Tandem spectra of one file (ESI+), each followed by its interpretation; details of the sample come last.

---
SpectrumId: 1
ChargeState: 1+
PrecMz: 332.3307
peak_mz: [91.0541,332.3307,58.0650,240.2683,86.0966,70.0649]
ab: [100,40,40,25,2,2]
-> The ion is C23H42N+. Likely class: Benzene and substituted derivatives. Retention time: 6.7 min. Collision energy 50.
Peak formulas, by exact mass: m/z 332.3307 precursor; m/z 240.2683 C16H34N+ loss of C7H8; m/z 91.0541 C7H7+; m/z 58.0650 C3H8N+

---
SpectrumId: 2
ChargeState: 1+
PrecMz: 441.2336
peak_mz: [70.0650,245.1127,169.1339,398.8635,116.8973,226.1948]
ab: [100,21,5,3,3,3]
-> C20H33N4O7+; most likely C20H32N4O7 as [M+H]+. No structure assigned. Likely class: Polypeptides. Retention time: 6.7 min. Collision energy 50.
Chance of each structure for C20H32N4O7 [M+H]+: CC(C)C(NC(=O)C1CCCN1)C(=O)N1CCCC1C(=O)NC(CCC(=O)O)C(=O)O (in silico), p=16%; CC(C)C(N)C(=O)N1CCCC1C(=O)N1CCCC1C(=O)NC(CCC(=O)O)C(=O)O (in silico), p=3%; none of these, p=81%
Peak formulas, by exact mass: m/z 245.1127 C10H17N2O5+; m/z 169.1339 C9H17N2O+; m/z 70.0650 C4H8N+

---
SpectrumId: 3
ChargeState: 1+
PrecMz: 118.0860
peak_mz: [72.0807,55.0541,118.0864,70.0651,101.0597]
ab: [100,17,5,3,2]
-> The ion is C5H12NO2+. Likely class: Carboxylic acids and derivatives. Retention time: 6.8 min. Collision energy 50.
Peak formulas, by exact mass: m/z 118.0864 precursor; m/z 72.0807 C4H10N+ loss of CH2O2; m/z 55.0541 C4H7+ loss of CH5NO2

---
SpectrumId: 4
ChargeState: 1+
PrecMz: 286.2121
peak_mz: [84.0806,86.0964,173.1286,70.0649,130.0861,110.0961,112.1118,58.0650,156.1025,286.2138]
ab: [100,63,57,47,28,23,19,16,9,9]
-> Ion formula probably C14H28N3O3+. Retention time: 6.8 min. Collision energy 50.
Peak formulas, by exact mass: m/z 286.2138 precursor; m/z 173.1286 C8H17N2O2+; m/z 156.1025 C8H14NO2+; m/z 130.0861 C6H12NO2+; m/z 112.1118 C7H14N+; m/z 110.0961 C7H12N+; m/z 86.0964 C5H12N+; m/z 84.0806 C5H10N+; m/z 70.0649 C4H8N+; m/z 58.0650 C3H8N+

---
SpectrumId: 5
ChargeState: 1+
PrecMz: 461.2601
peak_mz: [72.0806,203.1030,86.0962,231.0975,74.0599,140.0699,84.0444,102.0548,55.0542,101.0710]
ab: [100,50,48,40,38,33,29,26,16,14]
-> The ion is C20H37N4O8+. Retention time: 6.8 min. Collision energy 50.
Peak formulas, by exact mass: m/z 231.0975 C9H15N2O5+; m/z 203.1030 C8H15N2O4+; m/z 140.0699 C7H10NO2+; m/z 102.0548 C4H8NO2+; m/z 101.0710 C4H9N2O+; m/z 86.0962 C5H12N+; m/z 84.0444 C4H6NO+; m/z 74.0599 C3H8NO+; m/z 72.0806 C4H10N+; m/z 55.0542 C4H7+

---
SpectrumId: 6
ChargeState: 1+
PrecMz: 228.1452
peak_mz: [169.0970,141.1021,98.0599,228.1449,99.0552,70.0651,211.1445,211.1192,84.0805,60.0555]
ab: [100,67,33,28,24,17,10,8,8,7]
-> C9H18N5O2+; most likely C9H17N5O2 as [M+H]+. No structure assigned. Likely class: Carboxylic acids and derivatives. Retention time: 6.8 min. Collision energy 50.
Chance of each structure for C9H17N5O2 [M+H]+: CC1NC(=O)C(CCCNC(=N)N)NC1=O (in silico), p=15%; none of these, p=85%
Peak formulas, by exact mass: m/z 228.1449 precursor; m/z 211.1192 C9H15N4O2+ loss of NH3; m/z 169.0970 C8H13N2O2+ loss of CH5N3; m/z 141.1021 C7H13N2O+ loss of C2H5N3O; m/z 99.0552 C4H7N2O+; m/z 98.0599 C5H8NO+; m/z 84.0805 C5H10N+; m/z 70.0651 C4H8N+

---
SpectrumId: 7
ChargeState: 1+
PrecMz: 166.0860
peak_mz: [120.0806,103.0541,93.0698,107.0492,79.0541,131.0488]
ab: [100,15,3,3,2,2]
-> Neutral formula C9H11NO2 ([M+H]+); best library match Phenylalanine, SMILES NC(Cc1ccccc1)C(=O)O. Class: Organic acids and derivatives > Carboxylic acids and derivatives. Retention time: 6.8 min. Collision energy 50.
Peak formulas, by exact mass: m/z 131.0488 C9H7O+ loss of H2O + NH3; m/z 120.0806 C8H10N+ loss of CH2O2; m/z 107.0492 C7H7O+ loss of C2H5NO; m/z 103.0541 C8H7+ loss of CH5NO2; m/z 93.0698 C7H9+ loss of C2H3NO2; m/z 79.0541 C6H7+ loss of C3H5NO2

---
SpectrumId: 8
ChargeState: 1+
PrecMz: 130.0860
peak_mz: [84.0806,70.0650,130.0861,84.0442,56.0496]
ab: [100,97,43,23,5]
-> The ion is C6H12NO2+. Likely class: Carboxylic acids and derivatives. Retention time: 6.8 min. Collision energy 50.
Peak formulas, by exact mass: m/z 130.0861 precursor; m/z 84.0806 C5H10N+ loss of CH2O2; m/z 84.0442 C4H6NO+ loss of C2H6O; m/z 70.0650 C4H8N+ loss of C2H4O2; m/z 56.0496 C3H6N+ loss of C3H6O2

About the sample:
Mass spectrometer: Thermo Orbitrap Exploris 240
Run type: pooled QC
This injection: material: Bacterial cells
Dataset: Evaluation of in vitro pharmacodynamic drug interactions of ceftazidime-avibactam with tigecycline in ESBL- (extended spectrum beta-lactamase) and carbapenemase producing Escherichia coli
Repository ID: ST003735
